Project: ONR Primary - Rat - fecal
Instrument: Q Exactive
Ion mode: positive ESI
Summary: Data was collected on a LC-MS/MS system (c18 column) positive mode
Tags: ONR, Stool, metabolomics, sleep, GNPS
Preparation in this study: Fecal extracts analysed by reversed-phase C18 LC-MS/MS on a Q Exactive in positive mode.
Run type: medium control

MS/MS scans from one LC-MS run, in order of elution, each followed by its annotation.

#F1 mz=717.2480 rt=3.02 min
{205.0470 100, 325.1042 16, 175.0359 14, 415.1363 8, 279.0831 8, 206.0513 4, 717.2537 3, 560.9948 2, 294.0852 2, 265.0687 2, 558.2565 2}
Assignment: Not annotated.

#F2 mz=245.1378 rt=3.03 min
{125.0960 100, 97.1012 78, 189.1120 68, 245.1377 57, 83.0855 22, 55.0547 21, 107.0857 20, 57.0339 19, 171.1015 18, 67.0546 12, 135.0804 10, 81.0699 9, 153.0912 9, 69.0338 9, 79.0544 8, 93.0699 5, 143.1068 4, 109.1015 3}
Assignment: Composition C12H21O5+; not identified further. Confidence 1.00.
Annotated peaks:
  55.0547: C4H7+
  57.0339: C3H5O+
  67.0546: C5H7+
  69.0338: C4H5O+
  79.0544: C6H7+
  81.0699: C6H9+
  83.0855: C6H11+
  93.0699: C7H9+
  97.1012: C7H13+
  107.0857: C8H11+
  125.0960: C8H13O+
  135.0804: C9H11O+
  143.1068: C8H15O2+
  153.0912: C9H13O2+ loss of C3H8O3
  171.1015: C9H15O3+ loss of C3H6O2
  189.1120: C9H17O4+ loss of C3H4O
  245.1377: C12H21O5+ precursor

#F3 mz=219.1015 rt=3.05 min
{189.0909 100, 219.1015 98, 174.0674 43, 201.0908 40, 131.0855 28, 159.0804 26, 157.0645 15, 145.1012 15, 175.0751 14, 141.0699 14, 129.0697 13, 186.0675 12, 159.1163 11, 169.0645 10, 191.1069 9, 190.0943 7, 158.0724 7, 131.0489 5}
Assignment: Composition C13H15O3+; not identified further. May be an in-source fragment. Confidence 1.00.
Annotated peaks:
  129.0697: C10H9+ loss of C3H6O3
  131.0489: C9H7O+ loss of C4H8O2
  131.0855: C10H11+ loss of C3H4O3
  141.0699: C11H9+ loss of C2H6O3
  145.1012: C11H13+ loss of C2H2O3
  157.0645: C11H9O+ loss of C2H6O2
  159.0804: C11H11O+ loss of C2H4O2
  169.0645: C12H9O+ loss of CH6O2
  174.0674: C11H10O2+•
  175.0751: C11H11O2+ loss of C2H4O
  186.0675: C12H10O2+•
  189.0909: C12H13O2+ loss of CH2O
  191.1069: C12H15O2+ loss of CO
  201.0908: C13H13O2+ loss of H2O
  219.1015: C13H15O3+ precursor

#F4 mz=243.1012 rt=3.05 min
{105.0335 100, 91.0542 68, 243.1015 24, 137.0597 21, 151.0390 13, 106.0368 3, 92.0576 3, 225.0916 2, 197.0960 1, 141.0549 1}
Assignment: Composition C15H15O3+; not identified further. Confidence 1.00.
Annotated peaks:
  91.0542: C7H7+
  105.0335: C7H5O+
  137.0597: C8H9O2+
  151.0390: C8H7O3+ loss of C7H8
  243.1015: C15H15O3+ precursor

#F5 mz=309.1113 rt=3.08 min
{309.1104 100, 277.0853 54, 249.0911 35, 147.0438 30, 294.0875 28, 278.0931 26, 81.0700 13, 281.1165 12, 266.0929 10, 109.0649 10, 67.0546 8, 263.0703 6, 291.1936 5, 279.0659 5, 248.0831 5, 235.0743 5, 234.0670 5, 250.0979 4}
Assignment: Composition C19H17O4+; not identified further. Confidence 1.00.
Annotated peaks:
  67.0546: C5H7+
  81.0700: C6H9+
  109.0649: C7H9O+
  147.0438: C9H7O2+
  235.0743: C16H11O2+ loss of C3H6O2
  249.0911: C17H13O2+ loss of C2H4O2
  263.0703: C17H11O3+ loss of C2H6O
  266.0929: C17H14O3+•
  277.0853: C18H13O3+ loss of CH4O
  278.0931: C18H14O3+•
  279.0659: C17H11O4+ loss of C2H6
  281.1165: C18H17O3+ loss of CO
  309.1104: C19H17O4+ precursor

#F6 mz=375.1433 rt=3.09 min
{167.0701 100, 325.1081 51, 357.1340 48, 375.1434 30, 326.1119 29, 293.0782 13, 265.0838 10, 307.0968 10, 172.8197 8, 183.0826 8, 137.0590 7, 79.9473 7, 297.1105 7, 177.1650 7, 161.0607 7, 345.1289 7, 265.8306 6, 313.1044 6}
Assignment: Composition C20H23O7+; not identified further. Confidence 0.95.
Annotated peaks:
  137.0590: C8H9O2+
  167.0701: C9H11O3+
  307.0968: C19H15O4+ loss of CH8O3
  357.1340: C20H21O6+ loss of H2O
  375.1434: C20H23O7+ precursor
Ranked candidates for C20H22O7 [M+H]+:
  COc1cc(C2Oc3c(OC)cc(C(C)=O)cc3C2CO)cc(OC)c1O 0.13
  COC(=O)c1cc(C2Oc3cc(OC)cc(OC)c3CC2O)ccc1OC 0.04
  COc1cc(CC2COc3c(C)c(O)c(C)c(O)c3C2=O)cc(OC)c1O 0.04
  none of these 0.79

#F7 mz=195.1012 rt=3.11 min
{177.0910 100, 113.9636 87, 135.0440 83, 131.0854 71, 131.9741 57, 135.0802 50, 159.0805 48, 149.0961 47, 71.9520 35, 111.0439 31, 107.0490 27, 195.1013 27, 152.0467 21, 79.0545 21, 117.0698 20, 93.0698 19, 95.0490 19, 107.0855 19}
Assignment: Composition C11H15O3+; not identified further. Confidence 0.99.
Annotated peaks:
  79.0545: C6H7+
  93.0698: C7H9+
  95.0490: C6H7O+
  107.0490: C7H7O+ loss of C4H8O2
  107.0855: C8H11+ loss of C3H4O3
  111.0439: C6H7O2+ loss of C5H8O
  117.0698: C9H9+ loss of C2H6O3
  131.0854: C10H11+ loss of CH2O2 + H2O
  135.0440: C8H7O2+ loss of C3H8O
  135.0802: C9H11O+ loss of C2H4O2
  149.0961: C10H13O+ loss of CH2O2
  152.0467: C8H8O3+•
  159.0805: C11H11O+ loss of 2 H2O
  177.0910: C11H13O2+ loss of H2O
  195.1013: C11H15O3+ precursor

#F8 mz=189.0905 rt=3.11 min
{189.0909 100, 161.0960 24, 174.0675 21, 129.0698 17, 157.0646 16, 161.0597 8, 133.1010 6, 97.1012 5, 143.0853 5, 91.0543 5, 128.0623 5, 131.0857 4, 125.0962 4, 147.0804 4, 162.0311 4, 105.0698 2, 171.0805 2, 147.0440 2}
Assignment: Composition C12H13O2+; not identified further. Confidence 1.00.
Annotated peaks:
  91.0543: C7H7+ loss of C5H6O2
  105.0698: C8H9+ loss of C4H4O2
  128.0623: C10H8+•
  129.0698: C10H9+ loss of C2H4O2
  131.0857: C10H11+ loss of C2H2O2
  133.1010: C10H13+ loss of C2O2
  143.0853: C11H11+ loss of CH2O2
  147.0440: C9H7O2+ loss of C3H6
  147.0804: C10H11O+ loss of C2H2O
  157.0646: C11H9O+ loss of CH4O
  161.0597: C10H9O2+ loss of C2H4
  161.0960: C11H13O+ loss of CO
  171.0805: C12H11O+ loss of H2O
  174.0675: C11H10O2+•
  189.0909: C12H13O2+ precursor

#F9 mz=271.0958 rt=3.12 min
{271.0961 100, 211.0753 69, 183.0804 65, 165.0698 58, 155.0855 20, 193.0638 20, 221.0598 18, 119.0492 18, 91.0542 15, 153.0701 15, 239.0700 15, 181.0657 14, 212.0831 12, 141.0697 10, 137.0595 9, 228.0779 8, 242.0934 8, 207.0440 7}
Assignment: Composition C16H15O4+; not identified further. Likely class: Stilbenes. Confidence 1.00.
Annotated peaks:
  91.0542: C7H7+
  119.0492: C8H7O+
  137.0595: C8H9O2+
  141.0697: C11H9+
  153.0701: C12H9+
  155.0855: C12H11+
  165.0698: C13H9+
  181.0657: C13H9O+ loss of C3H6O3
  183.0804: C13H11O+ loss of C3H4O3
  193.0638: C14H9O+ loss of C2H6O3
  211.0753: C14H11O2+ loss of C2H4O2
  212.0831: C14H12O2+•
  221.0598: C15H9O2+ loss of CH6O2
  228.0779: C14H12O3+•
  239.0700: C15H11O3+ loss of CH4O
  242.0934: C15H14O3+•
  271.0961: C16H15O4+ precursor

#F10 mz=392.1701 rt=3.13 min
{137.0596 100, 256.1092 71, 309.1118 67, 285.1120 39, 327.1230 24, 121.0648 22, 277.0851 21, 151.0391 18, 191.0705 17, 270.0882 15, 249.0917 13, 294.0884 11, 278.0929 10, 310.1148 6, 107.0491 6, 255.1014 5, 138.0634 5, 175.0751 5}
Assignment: Likely formula C20H22O7 ([M+NH4]+, ion C20H26NO7+). Confidence 0.92.
Annotated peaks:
  107.0491: C7H7O+
  121.0648: C8H9O+
  137.0596: C8H9O2+
  151.0391: C8H7O3+
  175.0751: C11H11O2+
  191.0705: C11H11O3+
  249.0917: C17H13O2+
  255.1014: C16H15O3+
  256.1092: C16H16O3+•
  270.0882: C16H14O4+•
  277.0851: C18H13O3+
  278.0929: C18H14O3+•
  285.1120: C17H17O4+
  294.0884: C18H14O4+•
  309.1118: C19H17O4+ loss of CH9NO3
  327.1230: C19H19O5+ loss of CH7NO2

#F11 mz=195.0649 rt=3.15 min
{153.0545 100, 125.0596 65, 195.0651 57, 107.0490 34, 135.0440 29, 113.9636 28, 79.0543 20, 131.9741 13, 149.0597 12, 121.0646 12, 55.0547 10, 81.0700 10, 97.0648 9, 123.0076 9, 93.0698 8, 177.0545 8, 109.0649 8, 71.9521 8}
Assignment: Likely formula C10H10O4 ([M+H]+, ion C10H11O4+). Confidence 0.80.
Annotated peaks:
  55.0547: C4H7+
  79.0543: C6H7+
  81.0700: C6H9+
  93.0698: C7H9+
  97.0648: C6H9O+ loss of C4H2O3
  107.0490: C7H7O+ loss of C3H4O3
  109.0649: C7H9O+ loss of C3H2O3
  121.0646: C8H9O+ loss of C2H2O3
  125.0596: C7H9O2+ loss of C3H2O2
  135.0440: C8H7O2+ loss of C2H4O2
  149.0597: C9H9O2+ loss of CH2O2
  153.0545: C8H9O3+ loss of C2H2O
  177.0545: C10H9O3+ loss of H2O
  195.0651: C10H11O4+ precursor

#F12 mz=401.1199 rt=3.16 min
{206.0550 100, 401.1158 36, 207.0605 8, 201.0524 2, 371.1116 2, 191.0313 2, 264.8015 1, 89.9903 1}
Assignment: Likely formula C19H22O8 ([M+Na]+, ion C19H22NaO8+). Confidence 0.97.
Annotated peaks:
  206.0550: C9H11NaO4+•
  401.1158: C19H22NaO8+ precursor
Ranked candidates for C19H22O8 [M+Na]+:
  COc1cc(CO)cc(OC)c1OC(CO)C(O)c1ccc2c(c1)OCO2 (in silico) 0.06
  COc1cc(C(=O)C(CO)Oc2c(OC)cc(CO)cc2OC)ccc1O (in silico) 0.05
  none of these 0.89

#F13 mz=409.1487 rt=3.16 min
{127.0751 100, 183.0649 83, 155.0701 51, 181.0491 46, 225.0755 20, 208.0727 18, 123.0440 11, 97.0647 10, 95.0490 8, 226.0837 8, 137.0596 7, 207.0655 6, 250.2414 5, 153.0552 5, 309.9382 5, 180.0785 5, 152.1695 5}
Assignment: Likely formula C20H24O9 ([M+H]+, ion C20H25O9+). Confidence 0.97.
Annotated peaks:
  95.0490: C6H7O+
  97.0647: C6H9O+
  123.0440: C7H7O2+
  127.0751: C7H11O2+
  137.0596: C8H9O2+
  153.0552: C8H9O3+
  155.0701: C8H11O3+
  181.0491: C9H9O4+
  183.0649: C9H11O4+
  207.0655: C11H11O4+
  208.0727: C11H12O4+•
  225.0755: C11H13O5+
Ranked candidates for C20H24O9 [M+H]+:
  COc1cc(C(=O)C(CO)Oc2c(OC)cc(CO)cc2OC)cc(OC)c1O (in silico) 0.11
  none of these 0.89

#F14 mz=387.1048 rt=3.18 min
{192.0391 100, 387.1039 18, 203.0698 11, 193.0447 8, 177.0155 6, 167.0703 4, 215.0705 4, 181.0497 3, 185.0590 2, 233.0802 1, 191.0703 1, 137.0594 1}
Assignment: Likely formula C18H20O8 ([M+Na]+, ion C18H20NaO8+). Confidence 0.98.
Annotated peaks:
  177.0155: C7H6NaO4+
  192.0391: C8H9NaO4+•
  203.0698: C12H11O3+
  387.1039: C18H20NaO8+ precursor

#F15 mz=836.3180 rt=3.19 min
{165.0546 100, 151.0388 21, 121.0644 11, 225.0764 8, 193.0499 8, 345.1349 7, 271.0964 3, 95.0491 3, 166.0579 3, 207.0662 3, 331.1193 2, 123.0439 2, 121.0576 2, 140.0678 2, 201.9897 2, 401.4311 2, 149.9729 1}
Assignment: Likely formula C36H50O21 ([M+NH4]+, ion C36H54NO21+). Likely class: Prenol lipids. Confidence 0.97.
Annotated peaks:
  121.0644: C8H9O+
  151.0388: C8H7O3+
  165.0546: C9H9O3+
  193.0499: C10H9O4+
  225.0764: C11H13O5+

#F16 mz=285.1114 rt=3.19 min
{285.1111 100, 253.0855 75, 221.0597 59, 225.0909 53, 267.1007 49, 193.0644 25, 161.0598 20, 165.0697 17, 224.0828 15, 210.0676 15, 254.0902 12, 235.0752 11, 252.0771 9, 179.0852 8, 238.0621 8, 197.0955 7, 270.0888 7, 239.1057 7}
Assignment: Composition C17H17O4+; not identified further. Confidence 1.00.
Annotated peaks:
  161.0598: C10H9O2+
  165.0697: C13H9+
  179.0852: C14H11+
  193.0644: C14H9O+ loss of C3H8O3
  197.0955: C14H13O+ loss of C3H4O3
  210.0676: C14H10O2+•
  221.0597: C15H9O2+ loss of C2H8O2
  224.0828: C15H12O2+•
  225.0909: C15H13O2+ loss of C2H4O2
  235.0752: C16H11O2+ loss of CH6O2
  238.0621: C15H10O3+•
  239.1057: C16H15O2+ loss of CH2O2
  252.0771: C16H12O3+•
  253.0855: C16H13O3+ loss of CH4O
  267.1007: C17H15O3+ loss of H2O
  285.1111: C17H17O4+ precursor

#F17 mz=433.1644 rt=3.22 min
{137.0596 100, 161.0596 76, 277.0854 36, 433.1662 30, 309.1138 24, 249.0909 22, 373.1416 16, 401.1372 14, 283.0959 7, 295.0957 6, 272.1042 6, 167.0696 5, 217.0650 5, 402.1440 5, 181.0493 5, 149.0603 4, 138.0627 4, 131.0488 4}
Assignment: Composition C26H25O6+; not identified further. Confidence 0.97.
Annotated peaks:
  137.0596: C8H9O2+
  149.0603: C9H9O2+
  161.0596: C10H9O2+
  167.0696: C9H11O3+
  181.0493: C9H9O4+
  217.0650: C16H9O+
  249.0909: C17H13O2+
  277.0854: C18H13O3+
  283.0959: C17H15O4+
  295.0957: C18H15O4+
  401.1372: C25H21O5+ loss of CH4O
  433.1662: C26H25O6+ precursor

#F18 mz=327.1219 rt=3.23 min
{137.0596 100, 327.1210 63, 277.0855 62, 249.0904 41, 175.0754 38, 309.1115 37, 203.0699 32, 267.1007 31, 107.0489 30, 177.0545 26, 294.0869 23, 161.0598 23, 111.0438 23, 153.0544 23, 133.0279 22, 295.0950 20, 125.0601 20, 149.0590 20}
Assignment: Composition C19H19O5+; not identified further. Confidence 1.00.
Annotated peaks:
  107.0489: C7H7O+
  111.0438: C6H7O2+
  125.0601: C7H9O2+
  133.0279: C8H5O2+
  137.0596: C8H9O2+
  149.0590: C9H9O2+
  153.0544: C8H9O3+
  161.0598: C10H9O2+
  175.0754: C11H11O2+
  177.0545: C10H9O3+
  203.0699: C12H11O3+
  249.0904: C17H13O2+ loss of C2H6O3
  267.1007: C17H15O3+ loss of C2H4O2
  277.0855: C18H13O3+ loss of CH6O2
  309.1115: C19H17O4+ loss of H2O
  327.1210: C19H19O5+ precursor

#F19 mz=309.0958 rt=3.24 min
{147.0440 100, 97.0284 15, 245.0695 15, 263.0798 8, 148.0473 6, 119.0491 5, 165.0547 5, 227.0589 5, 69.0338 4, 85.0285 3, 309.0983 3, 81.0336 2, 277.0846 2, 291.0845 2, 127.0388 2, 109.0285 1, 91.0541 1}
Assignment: Composition C15H17O7+; not identified further. Confidence 0.98.
Annotated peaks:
  97.0284: C5H5O2+
  119.0491: C8H7O+
  147.0440: C9H7O2+
  165.0547: C9H9O3+
  309.0983: C15H17O7+ precursor

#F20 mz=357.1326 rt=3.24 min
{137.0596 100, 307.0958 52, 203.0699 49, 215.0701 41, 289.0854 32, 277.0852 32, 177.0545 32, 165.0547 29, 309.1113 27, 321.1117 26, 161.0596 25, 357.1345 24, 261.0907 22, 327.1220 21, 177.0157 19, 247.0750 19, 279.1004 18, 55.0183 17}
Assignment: Composition C20H21O6+; not identified further. Confidence 1.00.
Annotated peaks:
  55.0183: C3H3O+
  137.0596: C8H9O2+
  161.0596: C10H9O2+
  165.0547: C9H9O3+
  177.0545: C10H9O3+
  203.0699: C12H11O3+
  215.0701: C13H11O3+
  247.0750: C17H11O2+
  261.0907: C18H13O2+ loss of C2H8O4
  277.0852: C18H13O3+ loss of C2H8O3
  289.0854: C19H13O3+ loss of CH8O3
  307.0958: C19H15O4+ loss of CH6O2
  309.1113: C19H17O4+ loss of CH4O2
  321.1117: C20H17O4+ loss of 2 H2O
  327.1220: C19H19O5+ loss of CH2O
  357.1345: C20H21O6+ precursor

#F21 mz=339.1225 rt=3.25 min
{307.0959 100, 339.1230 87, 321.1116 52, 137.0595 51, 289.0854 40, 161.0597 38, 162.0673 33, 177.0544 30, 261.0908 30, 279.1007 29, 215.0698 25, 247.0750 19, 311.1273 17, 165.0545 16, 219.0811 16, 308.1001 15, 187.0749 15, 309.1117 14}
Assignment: Composition C20H19O5+; not identified further. Confidence 1.00.
Annotated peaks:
  137.0595: C8H9O2+
  161.0597: C10H9O2+
  162.0673: C10H10O2+•
  165.0545: C9H9O3+
  177.0544: C10H9O3+
  187.0749: C12H11O2+
  215.0698: C13H11O3+
  219.0811: C16H11O+
  247.0750: C17H11O2+ loss of C3H8O3
  261.0908: C18H13O2+ loss of C2H6O3
  279.1007: C18H15O3+ loss of C2H4O2
  289.0854: C19H13O3+ loss of CH6O2
  307.0959: C19H15O4+ loss of CH4O
  309.1117: C19H17O4+ loss of CH2O
  311.1273: C19H19O4+ loss of CO
  321.1116: C20H17O4+ loss of H2O
  339.1230: C20H19O5+ precursor

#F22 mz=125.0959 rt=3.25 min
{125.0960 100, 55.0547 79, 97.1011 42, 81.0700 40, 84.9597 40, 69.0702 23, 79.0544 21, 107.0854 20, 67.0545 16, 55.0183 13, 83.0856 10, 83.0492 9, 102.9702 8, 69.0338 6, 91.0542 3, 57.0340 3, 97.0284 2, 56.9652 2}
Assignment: Composition C8H13O+; not identified further. Confidence 1.00.
Annotated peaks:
  55.0183: C3H3O+ loss of C5H10
  55.0547: C4H7+ loss of C4H6O
  67.0545: C5H7+ loss of C3H6O
  69.0338: C4H5O+ loss of C4H8
  69.0702: C5H9+ loss of C3H4O
  79.0544: C6H7+ loss of C2H6O
  81.0700: C6H9+ loss of C2H4O
  83.0492: C5H7O+ loss of C3H6
  83.0856: C6H11+ loss of C2H2O
  97.1011: C7H13+ loss of CO
  107.0854: C8H11+ loss of H2O
  125.0960: C8H13O+ precursor

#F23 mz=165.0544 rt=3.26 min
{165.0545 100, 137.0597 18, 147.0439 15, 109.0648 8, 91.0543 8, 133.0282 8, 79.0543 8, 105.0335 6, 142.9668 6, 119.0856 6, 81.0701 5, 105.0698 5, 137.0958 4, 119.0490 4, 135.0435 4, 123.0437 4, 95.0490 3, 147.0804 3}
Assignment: Composition C9H9O3+; not identified further. Confidence 1.00. May be an in-source fragment of F20.
Annotated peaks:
  79.0543: C6H7+ loss of C3H2O3
  81.0701: C6H9+ loss of C3O3
  91.0543: C7H7+ loss of C2H2O3
  95.0490: C6H7O+ loss of C3H2O2
  105.0335: C7H5O+ loss of C2H4O2
  109.0648: C7H9O+ loss of C2O2
  119.0490: C8H7O+ loss of CH2O2
  123.0437: C7H7O2+ loss of C2H2O
  133.0282: C8H5O2+ loss of CH4O
  135.0435: C8H7O2+ loss of CH2O
  137.0597: C8H9O2+ loss of CO
  147.0439: C9H7O2+ loss of H2O
  165.0545: C9H9O3+ precursor

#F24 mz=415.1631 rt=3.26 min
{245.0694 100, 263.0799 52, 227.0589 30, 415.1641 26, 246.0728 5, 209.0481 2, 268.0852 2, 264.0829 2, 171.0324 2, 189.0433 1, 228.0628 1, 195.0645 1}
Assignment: Not annotated.

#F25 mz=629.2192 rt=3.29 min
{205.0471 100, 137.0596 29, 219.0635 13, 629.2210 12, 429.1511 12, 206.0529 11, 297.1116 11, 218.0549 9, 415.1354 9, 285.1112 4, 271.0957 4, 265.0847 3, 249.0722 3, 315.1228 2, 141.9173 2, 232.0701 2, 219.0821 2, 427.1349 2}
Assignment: Likely formula C30H38O13 ([M+Na]+, ion C30H38NaO13+). Confidence 0.97.
Annotated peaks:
  137.0596: C8H9O2+
  205.0471: C9H10NaO4+
  219.0635: C10H12NaO4+
  285.1112: C17H17O4+
  297.1116: C18H17O4+
  415.1354: C20H24NaO8+
  429.1511: C21H26NaO8+
  629.2210: C30H38NaO13+ precursor
Ranked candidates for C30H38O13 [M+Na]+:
  COc1cc(C(O)C(CO)Oc2c(OC)cc(C(O)C(CO)Oc3c(OC)cc(CO)cc3OC)cc2OC)ccc1O (in silico) 0.19
  none of these 0.81

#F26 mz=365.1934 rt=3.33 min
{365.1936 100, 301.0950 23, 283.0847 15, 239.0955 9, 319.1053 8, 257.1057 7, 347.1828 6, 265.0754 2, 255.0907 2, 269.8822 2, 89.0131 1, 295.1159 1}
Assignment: Unknown.

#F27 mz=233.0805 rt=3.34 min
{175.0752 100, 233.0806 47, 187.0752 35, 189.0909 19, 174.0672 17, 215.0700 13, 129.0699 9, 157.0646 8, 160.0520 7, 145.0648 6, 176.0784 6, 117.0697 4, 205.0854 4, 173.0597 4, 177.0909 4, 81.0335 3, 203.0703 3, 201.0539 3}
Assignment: Composition C13H13O4+; not identified further. Confidence 1.00.
Annotated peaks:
  117.0697: C9H9+
  129.0699: C10H9+
  145.0648: C10H9O+ loss of C3H4O3
  157.0646: C11H9O+ loss of C2H4O3
  174.0672: C11H10O2+•
  175.0752: C11H11O2+ loss of C2H2O2
  187.0752: C12H11O2+ loss of CH2O2
  189.0909: C12H13O2+ loss of CO2
  215.0700: C13H11O3+ loss of H2O
  233.0806: C13H13O4+ precursor

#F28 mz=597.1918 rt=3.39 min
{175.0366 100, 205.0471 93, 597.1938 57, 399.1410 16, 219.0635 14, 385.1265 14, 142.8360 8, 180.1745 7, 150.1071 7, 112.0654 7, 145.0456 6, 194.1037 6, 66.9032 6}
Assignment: No confident match or formula.

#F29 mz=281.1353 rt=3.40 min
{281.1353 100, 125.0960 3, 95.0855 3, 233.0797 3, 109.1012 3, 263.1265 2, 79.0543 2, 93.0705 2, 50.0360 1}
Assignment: Composition C13H22NaO5+; not identified further. Another ion of the same compound would help confirm this. Confidence 0.91.
Annotated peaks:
  79.0543: C6H7+
  93.0705: C7H9+
  95.0855: C7H11+
  109.1012: C8H13+
  125.0960: C8H13O+
  281.1353: C13H22NaO5+ precursor
